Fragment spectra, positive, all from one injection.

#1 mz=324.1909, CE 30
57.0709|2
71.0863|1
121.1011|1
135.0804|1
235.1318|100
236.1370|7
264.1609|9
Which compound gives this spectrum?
C16H26N3O4+ fits the precursor and fragments; [M+H]+ of C16H25N3O4. Structure not assigned. Retention time: 751 s.
Peak assignments: 264.1609 C15H22NO3+; 235.1318 C12H17N3O2+•

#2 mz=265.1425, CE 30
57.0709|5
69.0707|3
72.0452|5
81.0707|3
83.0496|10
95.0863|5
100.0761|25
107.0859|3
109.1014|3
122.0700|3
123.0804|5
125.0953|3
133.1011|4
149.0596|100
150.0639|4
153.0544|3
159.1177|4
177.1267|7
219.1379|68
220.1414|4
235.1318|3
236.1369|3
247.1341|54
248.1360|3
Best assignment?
Likely formula C15H20O4 ([M+H]+, ion C15H21O4+). Confidence 0.95. Retention time: 784 s.
Peak assignments: 247.1341 C15H19O3+; 219.1379 C14H19O2+; 159.1177 C12H15+; 149.0596 C9H9O2+; 123.0804 C8H11O+; 95.0863 C7H11+; 83.0496 C5H7O+; 57.0709 C4H9+

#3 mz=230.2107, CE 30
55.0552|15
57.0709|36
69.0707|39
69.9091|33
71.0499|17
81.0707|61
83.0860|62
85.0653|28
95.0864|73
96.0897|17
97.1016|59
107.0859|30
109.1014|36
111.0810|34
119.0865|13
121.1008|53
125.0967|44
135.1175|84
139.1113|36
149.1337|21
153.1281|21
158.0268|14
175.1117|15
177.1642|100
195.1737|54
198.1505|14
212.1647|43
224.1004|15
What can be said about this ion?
Likely formula C13H24O2 ([M+NH4]+, ion C13H28NO2+). Confidence 0.96. Retention time: 792 s.
Peak assignments: 177.1642 C13H21+; 153.1281 C10H17O+; 149.1337 C11H17+; 135.1175 C10H15+; 125.0967 C8H13O+; 121.1008 C9H13+; 119.0865 C9H11+; 111.0810 C7H11O+; 109.1014 C8H13+; 107.0859 C8H11+; 97.1016 C7H13+; 95.0864 C7H11+; 85.0653 C5H9O+; 83.0860 C6H11+; 81.0707 C6H9+; 71.0499 C4H7O+; 69.0707 C5H9+; 57.0709 C4H9+; 55.0552 C4H7+

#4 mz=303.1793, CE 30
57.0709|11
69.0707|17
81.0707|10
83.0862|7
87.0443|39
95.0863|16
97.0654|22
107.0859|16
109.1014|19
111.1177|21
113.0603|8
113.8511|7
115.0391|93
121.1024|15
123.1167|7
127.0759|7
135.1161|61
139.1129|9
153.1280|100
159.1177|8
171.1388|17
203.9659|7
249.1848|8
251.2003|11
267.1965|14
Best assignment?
Likely formula C15H26O6 ([M+H]+, ion C15H27O6+). Confidence 0.97. Retention time: 801 s.
Peak assignments: 171.1388 C10H19O2+; 159.1177 C12H15+; 153.1280 C10H17O+; 139.1129 C9H15O+; 127.0759 C7H11O2+; 123.1167 C9H15+; 121.1024 C9H13+; 115.0391 C5H7O3+; 113.0603 C6H9O2+; 111.1177 C8H15+; 109.1014 C8H13+; 107.0859 C8H11+; 97.0654 C6H9O+; 95.0863 C7H11+; 87.0443 C4H7O2+; 83.0862 C6H11+; 81.0707 C6H9+; 69.0707 C5H9+; 57.0709 C4H9+

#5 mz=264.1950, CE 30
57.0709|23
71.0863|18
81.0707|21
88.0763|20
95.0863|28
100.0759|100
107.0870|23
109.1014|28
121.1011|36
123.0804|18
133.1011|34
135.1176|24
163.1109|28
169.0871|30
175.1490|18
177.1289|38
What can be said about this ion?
Ion formula C16H26NO2+; adduct and structure open. Confidence 0.94. Retention time: 814 s.
Peak assignments: 177.1289 C12H17O+; 175.1490 C13H19+; 135.1176 C10H15+; 133.1011 C10H13+; 123.0804 C8H11O+; 121.1011 C9H13+; 109.1014 C8H13+; 100.0759 C5H10NO+; 95.0863 C7H11+; 88.0763 C4H10NO+; 81.0707 C6H9+; 71.0863 C5H11+; 57.0709 C4H9+

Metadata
Source: Homo sapiens
Acquired on: Agilent 6545 QTOF
Genotype: KDM2B knockdown (shKDM2B)
Strain: MDA-MB-231
Material: breast cancer cells
Extract: 80% methanol
Sample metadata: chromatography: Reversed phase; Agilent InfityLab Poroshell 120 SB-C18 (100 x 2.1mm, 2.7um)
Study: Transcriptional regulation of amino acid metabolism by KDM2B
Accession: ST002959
